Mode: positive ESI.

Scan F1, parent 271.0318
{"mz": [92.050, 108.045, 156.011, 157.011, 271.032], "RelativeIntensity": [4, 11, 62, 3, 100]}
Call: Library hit: sulfamethizole; C9H10N4O2S2; [M+H]+; Cc1nnc(NS(=O)(=O)c2ccc(N)cc2)s1. Class: Benzenoids / Benzene and substituted derivatives. tR 149 s.
Peak assignments: 271.032 = C9H11N4O2S2+ precursor; 156.011 = C6H6NO2S+ from *S(=O)(=O)c1ccc(N)cc1; 108.045 = C6H6NO+; 92.050 = C6H6N+ from *c1ccc(N)cc1

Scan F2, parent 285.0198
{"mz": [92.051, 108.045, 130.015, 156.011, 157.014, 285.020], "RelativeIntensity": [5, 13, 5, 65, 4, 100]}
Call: Best structure, with high confidence: Sulfachloropyridazine, Nc1ccc(S(=O)(=O)Nc2ccc(Cl)nn2)cc1 (C10H9ClN4O2S, [M+H]+). Likely class: Benzene and substituted derivatives. tR 164 s.
Chance of each structure for C10H9ClN4O2S [M+H]+: Sulfachloropyridazine, Nc1ccc(S(=O)(=O)Nc2ccc(Cl)nn2)cc1 0.90; Sulfaclozine, Nc1ccc(S(=O)(=O)Nc2cncc(Cl)n2)cc1 0.04; something else 0.06
Peak assignments: 285.020 = C10H10ClN4O2S+ precursor; 156.011 = C6H6NO2S+ from *S(=O)(=O)c1ccc(N)cc1; 130.015 = C4H5ClN3+ from *Nc1ccc(Cl)nn1; 108.045 = C6H6NO+; 92.051 = C6H6N+ from *c1ccc(N)cc1

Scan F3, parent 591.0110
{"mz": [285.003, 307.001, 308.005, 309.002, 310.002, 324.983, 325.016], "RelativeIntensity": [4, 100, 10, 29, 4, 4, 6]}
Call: Composition C20H18Cl2N8NaO4S2+; not identified further. Likely class: Benzene and substituted derivatives. tR 165 s.

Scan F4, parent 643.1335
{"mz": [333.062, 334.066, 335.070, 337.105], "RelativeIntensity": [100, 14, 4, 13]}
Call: Composition C24H28N8NaO8S2+; not identified further. tR 206 s.

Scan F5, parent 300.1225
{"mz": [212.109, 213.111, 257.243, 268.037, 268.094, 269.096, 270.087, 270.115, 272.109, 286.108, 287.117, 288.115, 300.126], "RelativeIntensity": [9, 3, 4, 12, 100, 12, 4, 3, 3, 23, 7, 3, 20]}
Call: Ion C17H18NO4+, likely [M+H]+ of C17H17NO4; structure open. tR 279 s.
Chance of each structure for C17H17NO4 [M+H]+: COC(=O)c1cc2cc3c4c(c2oc1=O)CCCN4CCC3 (in silico) 0.20; something else 0.80
Peak assignments: 300.126 = C17H18NO4+ precursor; 286.108 = C16H16NO4+; 268.094 = C16H14NO3+; 212.109 = C14H14NO+

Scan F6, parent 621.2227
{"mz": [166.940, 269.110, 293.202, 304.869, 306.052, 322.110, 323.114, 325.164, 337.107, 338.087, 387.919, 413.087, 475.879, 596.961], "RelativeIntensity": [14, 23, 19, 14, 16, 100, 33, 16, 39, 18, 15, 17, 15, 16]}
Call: Ion C34H34N2NaO8+, likely [2M+Na]+ of C17H17NO4; structure open. This ion alone may not settle the call. tR 280 s.
Peak assignments: 322.110 = C19H16NO4+

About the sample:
Mass spectrometer: maXis
Run type: pooled QC
Method: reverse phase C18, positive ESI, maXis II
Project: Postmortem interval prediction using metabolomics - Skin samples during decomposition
